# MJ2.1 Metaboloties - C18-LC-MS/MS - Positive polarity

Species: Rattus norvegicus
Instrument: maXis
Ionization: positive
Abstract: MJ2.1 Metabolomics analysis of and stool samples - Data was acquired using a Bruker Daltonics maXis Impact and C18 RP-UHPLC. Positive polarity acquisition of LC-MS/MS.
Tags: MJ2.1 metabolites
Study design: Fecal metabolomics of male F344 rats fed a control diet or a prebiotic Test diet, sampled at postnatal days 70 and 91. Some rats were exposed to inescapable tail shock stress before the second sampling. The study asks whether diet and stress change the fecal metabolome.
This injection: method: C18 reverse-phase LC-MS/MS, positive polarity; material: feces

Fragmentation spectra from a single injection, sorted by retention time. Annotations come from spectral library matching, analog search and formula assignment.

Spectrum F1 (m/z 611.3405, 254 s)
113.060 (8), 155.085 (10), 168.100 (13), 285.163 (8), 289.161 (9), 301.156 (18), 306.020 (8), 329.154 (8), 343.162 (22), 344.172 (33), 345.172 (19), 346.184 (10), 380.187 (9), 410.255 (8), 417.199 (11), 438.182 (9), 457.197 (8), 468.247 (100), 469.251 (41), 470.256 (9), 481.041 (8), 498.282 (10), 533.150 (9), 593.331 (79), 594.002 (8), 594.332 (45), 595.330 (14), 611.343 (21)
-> Ion C33H47N4O7+, likely [M+H]+ of C33H46N4O7; structure open. Estimated probability 0.93.
Fragment ions: 611.343 precursor | 593.331 C33H45N4O6+ loss of H2O | 468.247 C26H34N3O5+ | 457.197 C24H29N2O7+ | 410.255 C22H36NO6+ | 380.187 C23H26NO4+ | 346.184 C14H26N4O6+• | 345.172 C21H21N4O+ | 344.172 C16H26NO7+ | 329.154 C23H21O2+ | 301.156 C17H21N2O3+ | 285.163 C22H21+ | 168.100 C7H12N4O+• | 155.085 C12H11+ | 113.060 C6H9O2+
Structure candidates for C33H46N4O7 [M+H]+, most likely first: CCC1C(C=C2NC(Cc3[nH]c(CC4NC(=O)C(C(C)O)=C4C)c(C)c3CCC(=O)O)=C(CCC(=O)O)C2C)NC(=O)C1C, p=0.06 | CC=C1C(O)NC(Cc2[nH]c(C=c3[nH]c(=C(O)C4NC(=O)C(C)C4CC)c(C)c3CCC(=O)O)c(CCC(=O)O)c2C)C1C, p=0.06 | something else, p=0.88

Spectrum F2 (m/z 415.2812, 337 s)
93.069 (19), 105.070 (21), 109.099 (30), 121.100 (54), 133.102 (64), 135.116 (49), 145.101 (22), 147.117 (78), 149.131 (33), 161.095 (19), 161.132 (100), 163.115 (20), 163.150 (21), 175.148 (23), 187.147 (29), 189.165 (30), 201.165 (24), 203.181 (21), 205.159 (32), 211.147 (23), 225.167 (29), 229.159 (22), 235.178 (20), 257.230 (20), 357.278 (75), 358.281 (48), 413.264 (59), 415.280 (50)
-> C24H40O4, [M+Na]+: Hyodeoxycholic acid or an isomer (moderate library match). CC(CCC(=O)O)C1CCC2C3CC(O)C4CC(O)CCC4(C)C3CCC12C The isomer CC(CCC(=O)O)C1CCC2C3CCC4C(O)C(O)CCC4(C)C3CCC12C fits about as well. Class: Lipids and lipid-like molecules / Steroids and steroid derivatives.
Fragment ions: 415.280 precursor | 229.159 C16H21O+ | 205.159 C14H21O+ | 201.165 C15H21+ | 189.165 C14H21+ | 175.148 C13H19+ | 161.132 C12H17+ | 147.117 C11H15+ | 145.101 C11H13+ | 135.116 C10H15+ | 133.102 C10H13+ | 121.100 C9H13+ | 105.070 C8H9+

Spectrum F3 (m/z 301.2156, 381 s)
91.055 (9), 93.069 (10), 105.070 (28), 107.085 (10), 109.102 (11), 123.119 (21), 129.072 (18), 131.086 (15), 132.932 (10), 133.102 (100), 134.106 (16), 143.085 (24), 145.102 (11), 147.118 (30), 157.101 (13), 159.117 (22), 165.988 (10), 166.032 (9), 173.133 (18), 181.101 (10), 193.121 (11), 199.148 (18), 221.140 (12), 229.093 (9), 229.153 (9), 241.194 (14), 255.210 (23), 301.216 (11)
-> Ion formula C20H29O2+; adduct and structure open. Class: Prenol lipids. Estimated probability 1.00.
Fragment ions: 301.216 precursor | 255.210 C19H27+ loss of CH2O2 | 241.194 C18H25+ loss of C2H4O2 | 199.148 C15H19+ | 173.133 C13H17+ | 159.117 C12H15+ | 157.101 C12H13+ | 145.102 C11H13+ | 143.085 C11H11+ | 133.102 C10H13+ | 131.086 C10H11+ | 109.102 C8H13+ | 107.085 C8H11+ | 105.070 C8H9+ | 93.069 C7H9+ | 91.055 C7H7+

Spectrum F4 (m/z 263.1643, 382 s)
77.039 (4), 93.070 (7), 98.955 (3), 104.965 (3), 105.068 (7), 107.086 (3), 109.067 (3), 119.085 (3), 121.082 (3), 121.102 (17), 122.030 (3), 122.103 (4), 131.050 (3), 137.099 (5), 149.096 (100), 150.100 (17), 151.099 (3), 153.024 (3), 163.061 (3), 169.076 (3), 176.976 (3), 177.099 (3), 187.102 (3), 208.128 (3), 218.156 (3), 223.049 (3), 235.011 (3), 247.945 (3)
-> Ion formula C16H23O3+; adduct and structure open. Estimated probability 0.96.
Fragment ions: 149.096 C10H13O+ | 121.102 C9H13+ | 93.070 C7H9+
Structure candidates for C16H22O3 [M+H]+, most likely first: CC(=CCc1c(O)cc(C)c(C)c1C)CCC(=O)O, p=0.15 | something else, p=0.85

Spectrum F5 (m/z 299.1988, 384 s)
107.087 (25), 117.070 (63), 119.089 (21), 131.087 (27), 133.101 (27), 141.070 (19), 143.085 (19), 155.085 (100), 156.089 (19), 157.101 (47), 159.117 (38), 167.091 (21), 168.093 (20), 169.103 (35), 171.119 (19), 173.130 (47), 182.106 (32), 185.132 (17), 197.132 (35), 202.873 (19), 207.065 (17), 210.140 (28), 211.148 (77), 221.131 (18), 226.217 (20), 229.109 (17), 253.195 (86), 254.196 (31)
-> Level 4: C20H27O2+.
Fragment ions: 253.195 C19H25+ loss of CH2O2 | 211.148 C16H19+ loss of C4H8O2 | 210.140 C16H18+• | 197.132 C15H17+ | 185.132 C14H17+ | 168.093 C13H12+• | 159.117 C12H15+ | 157.101 C12H13+ | 155.085 C12H11+ | 143.085 C11H11+ | 141.070 C11H9+ | 133.101 C10H13+ | 117.070 C9H9+

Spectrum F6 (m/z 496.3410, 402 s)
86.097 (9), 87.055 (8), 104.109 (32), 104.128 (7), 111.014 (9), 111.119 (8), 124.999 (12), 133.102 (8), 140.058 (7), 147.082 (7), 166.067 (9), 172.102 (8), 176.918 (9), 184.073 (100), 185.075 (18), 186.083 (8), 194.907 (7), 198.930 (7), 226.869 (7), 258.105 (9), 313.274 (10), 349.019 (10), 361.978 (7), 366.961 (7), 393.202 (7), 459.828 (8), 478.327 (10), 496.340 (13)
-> Ion formula C24H51NO7P+; adduct and structure open. Class: Glycerophospholipids. Estimated probability 0.99.
Fragment ions: 496.340 precursor | 313.274 C19H37O3+ | 184.073 C5H15NO4P+ | 133.102 C10H13+ | 86.097 C5H12N+

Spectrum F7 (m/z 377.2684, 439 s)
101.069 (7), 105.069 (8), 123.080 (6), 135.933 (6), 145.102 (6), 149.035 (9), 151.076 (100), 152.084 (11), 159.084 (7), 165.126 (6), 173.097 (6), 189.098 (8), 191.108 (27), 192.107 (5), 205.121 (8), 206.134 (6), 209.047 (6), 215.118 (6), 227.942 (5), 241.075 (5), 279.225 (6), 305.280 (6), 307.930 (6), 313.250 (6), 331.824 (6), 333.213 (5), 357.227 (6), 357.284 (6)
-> Ion formula C23H37O4+; adduct and structure open. Estimated probability 0.97.
Fragment ions: 191.108 C12H15O2+ | 173.097 C12H13O+ | 152.084 C9H12O2+• | 151.076 C9H11O2+ | 123.080 C8H11O+ | 105.069 C8H9+
Structure candidates for C23H36O4 [M+H]+, most likely first: 3-decyl-4-[2-(3,4-dimethoxyphenyl)ethyl]oxetan-2-one, CCCCCCCCCCC1C(=O)OC1CCc1ccc(OC)c(OC)c1, p=0.15 | 9'-Carboxy-gamma-chromanol, Cc1c(O)cc2c(c1C)OC(C)(CCCC(C)CCCC(C)C(=O)O)CC2, p=0.08 | something else, p=0.77
